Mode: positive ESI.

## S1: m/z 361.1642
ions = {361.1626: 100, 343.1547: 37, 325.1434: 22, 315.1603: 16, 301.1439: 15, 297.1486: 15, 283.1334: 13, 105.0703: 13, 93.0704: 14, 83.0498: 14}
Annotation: No confident match or formula. Elutes at 6.4 min.

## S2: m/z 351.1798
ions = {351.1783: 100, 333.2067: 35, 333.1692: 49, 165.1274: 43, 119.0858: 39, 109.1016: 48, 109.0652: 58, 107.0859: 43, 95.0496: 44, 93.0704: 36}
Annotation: Not annotated. Elutes at 6.3 min.

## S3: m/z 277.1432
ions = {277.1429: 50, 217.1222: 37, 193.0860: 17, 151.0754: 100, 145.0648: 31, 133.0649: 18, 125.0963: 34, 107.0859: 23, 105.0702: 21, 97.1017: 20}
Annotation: The ion is C16H21O4+. Confidence 0.99. Elutes at 6.3 min.
Assigned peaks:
97.1017: C7H13+
105.0702: C8H9+
107.0859: C8H11+
125.0963: C8H13O+
133.0649: C9H9O+
145.0648: C10H9O+
151.0754: C9H11O2+
193.0860: C11H13O3+
217.1222: C14H17O2+
277.1429: C16H21O4+ precursor

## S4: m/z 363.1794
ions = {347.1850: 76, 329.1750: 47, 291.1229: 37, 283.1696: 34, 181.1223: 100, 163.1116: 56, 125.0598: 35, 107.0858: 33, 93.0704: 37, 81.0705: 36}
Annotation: The ion is C20H27O6+. Confidence 1.00. Elutes at 6.4 min.
Assigned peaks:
81.0705: C6H9+
93.0704: C7H9+
107.0858: C8H11+
125.0598: C7H9O2+
163.1116: C11H15O+
181.1223: C11H17O2+
283.1696: C19H23O2+
291.1229: C16H19O5+

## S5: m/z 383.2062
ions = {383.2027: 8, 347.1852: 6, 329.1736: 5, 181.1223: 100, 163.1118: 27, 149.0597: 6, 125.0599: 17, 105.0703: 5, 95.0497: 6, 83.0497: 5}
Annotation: Best ion formula, uncertain: C20H31O7+. Confidence 0.81. Elutes at 6.2 min.
Assigned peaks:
83.0497: C5H7O+
95.0497: C6H7O+
105.0703: C8H9+
125.0599: C7H9O2+
149.0597: C9H9O2+
163.1118: C11H15O+
181.1223: C11H17O2+
347.1852: C20H27O5+
383.2027: C20H31O7+ precursor

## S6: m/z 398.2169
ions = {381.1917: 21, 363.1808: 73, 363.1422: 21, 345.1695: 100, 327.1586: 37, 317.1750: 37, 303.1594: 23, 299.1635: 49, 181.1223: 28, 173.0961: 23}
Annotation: Likely formula C20H28O7 ([M+NH4]+, ion C20H32NO7+). Confidence 0.98. Elutes at 6.2 min.
Assigned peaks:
173.0961: C12H13O+
181.1223: C11H17O2+
299.1635: C19H23O3+
303.1594: C18H23O4+
317.1750: C19H25O4+
327.1586: C20H23O4+
345.1695: C20H25O5+
363.1808: C20H27O6+
381.1917: C20H29O7+

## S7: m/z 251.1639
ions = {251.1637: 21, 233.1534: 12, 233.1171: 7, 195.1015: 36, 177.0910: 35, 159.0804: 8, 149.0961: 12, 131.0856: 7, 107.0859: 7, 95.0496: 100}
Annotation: The ion is C15H23O3+. Confidence 1.00. Elutes at 6.3 min.
Assigned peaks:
95.0496: C6H7O+
107.0859: C8H11+
149.0961: C10H13O+
177.0910: C11H13O2+
195.1015: C11H15O3+
233.1534: C15H21O2+
251.1637: C15H23O3+ precursor

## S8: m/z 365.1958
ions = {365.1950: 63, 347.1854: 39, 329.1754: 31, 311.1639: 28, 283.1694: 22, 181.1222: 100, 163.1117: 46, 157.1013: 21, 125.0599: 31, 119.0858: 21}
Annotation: The ion is C20H29O6+. Confidence 1.00. Elutes at 6.2 min.
Assigned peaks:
119.0858: C9H11+
125.0599: C7H9O2+
157.1013: C12H13+
163.1117: C11H15O+
181.1222: C11H17O2+
283.1694: C19H23O2+
311.1639: C20H23O3+
329.1754: C20H25O4+
347.1854: C20H27O5+
365.1950: C20H29O6+ precursor

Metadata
Source given for the study: environmental samples
Mass spectrometer: Q Exactive
Material: seawater dissolved organic matter
Method: IODA acquisition, positive mode
Data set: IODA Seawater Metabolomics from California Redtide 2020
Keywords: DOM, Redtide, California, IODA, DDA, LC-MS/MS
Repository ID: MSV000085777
